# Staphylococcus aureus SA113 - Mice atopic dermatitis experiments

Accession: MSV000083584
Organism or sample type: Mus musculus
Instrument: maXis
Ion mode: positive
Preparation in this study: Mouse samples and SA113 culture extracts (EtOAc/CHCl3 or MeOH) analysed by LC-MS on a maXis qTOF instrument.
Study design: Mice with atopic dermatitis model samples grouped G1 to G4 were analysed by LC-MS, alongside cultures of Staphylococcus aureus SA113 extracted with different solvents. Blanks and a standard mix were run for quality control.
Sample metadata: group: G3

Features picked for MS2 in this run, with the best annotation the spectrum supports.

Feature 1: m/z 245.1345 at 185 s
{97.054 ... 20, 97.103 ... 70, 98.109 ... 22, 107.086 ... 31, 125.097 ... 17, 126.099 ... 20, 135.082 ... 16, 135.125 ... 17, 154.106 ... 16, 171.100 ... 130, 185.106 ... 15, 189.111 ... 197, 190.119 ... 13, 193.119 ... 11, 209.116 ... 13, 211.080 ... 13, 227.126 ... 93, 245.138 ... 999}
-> The ion is C12H21O5+.

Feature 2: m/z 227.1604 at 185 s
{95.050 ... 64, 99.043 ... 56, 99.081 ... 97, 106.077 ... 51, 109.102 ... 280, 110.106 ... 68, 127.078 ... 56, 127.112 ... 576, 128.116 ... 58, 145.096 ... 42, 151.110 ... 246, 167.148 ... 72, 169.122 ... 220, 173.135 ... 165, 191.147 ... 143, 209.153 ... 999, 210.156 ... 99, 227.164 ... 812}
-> Main product ions: 209.153 C13H21O2+, 173.135 C13H17+, 169.122 C10H17O2+, 127.112 C8H15O+, 109.102 C8H13+, 99.081 C6H11O+. Ion C13H23O3+, likely [M+H]+ of C13H22O3; structure open.

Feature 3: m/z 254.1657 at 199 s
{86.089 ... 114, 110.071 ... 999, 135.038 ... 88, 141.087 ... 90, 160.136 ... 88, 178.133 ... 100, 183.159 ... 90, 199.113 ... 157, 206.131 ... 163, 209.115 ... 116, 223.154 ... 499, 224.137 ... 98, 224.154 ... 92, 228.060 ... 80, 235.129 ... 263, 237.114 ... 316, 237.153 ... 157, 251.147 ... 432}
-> Unassigned.

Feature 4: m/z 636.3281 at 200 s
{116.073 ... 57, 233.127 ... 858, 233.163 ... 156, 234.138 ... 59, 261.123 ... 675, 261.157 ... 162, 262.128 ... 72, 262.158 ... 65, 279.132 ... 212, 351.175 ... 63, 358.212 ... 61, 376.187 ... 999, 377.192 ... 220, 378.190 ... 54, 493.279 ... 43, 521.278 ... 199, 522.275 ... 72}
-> Ion C34H46N5O7+, likely [M+H]+ of C34H45N5O7; structure open.
Chance of each structure for C34H45N5O7 [M+H]+: CCC(C)C(NC(=O)C(N)Cc1ccccc1)C(=O)N1CCCC1C(=O)NC(Cc1ccc(O)cc1)C(=O)N1CCCC1C(=O)O (in silico) 7%; CC(C)CC(NC(=O)C(N)Cc1ccccc1)C(=O)N1CCCC1C(=O)NC(Cc1ccc(O)cc1)C(=O)N1CCCC1C(=O)O (in silico) 5%; none of these 88%

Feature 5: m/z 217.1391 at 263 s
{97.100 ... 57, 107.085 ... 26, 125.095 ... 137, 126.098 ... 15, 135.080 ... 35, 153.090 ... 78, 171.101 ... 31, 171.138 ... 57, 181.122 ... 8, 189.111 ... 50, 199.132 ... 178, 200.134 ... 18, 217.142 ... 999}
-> Ion C11H21O4+, likely [M+H]+ of C11H20O4; structure open.
Chance of each structure for C11H20O4 [M+H]+: azelaic acid monoethyl ester, CCOC(=O)CCCCCCCC(=O)O 54%; Undecanedioic acid, O=C(O)CCCCCCCCCC(=O)O 3%; none of these 43%

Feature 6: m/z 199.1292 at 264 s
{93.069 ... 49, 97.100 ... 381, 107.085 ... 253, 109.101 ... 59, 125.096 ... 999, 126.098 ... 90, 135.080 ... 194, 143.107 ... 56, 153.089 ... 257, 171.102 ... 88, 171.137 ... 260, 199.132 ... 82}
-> Main product ions: 171.137 C10H19O2+, 125.096 C8H13O+, 107.085 C8H11+, 97.100 C7H13+. The ion is C11H19O3+.

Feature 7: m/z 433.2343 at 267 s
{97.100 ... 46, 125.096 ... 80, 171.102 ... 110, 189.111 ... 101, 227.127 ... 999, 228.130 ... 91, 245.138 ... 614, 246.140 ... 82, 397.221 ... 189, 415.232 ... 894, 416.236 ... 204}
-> Ion formula probably C21H37O9+.
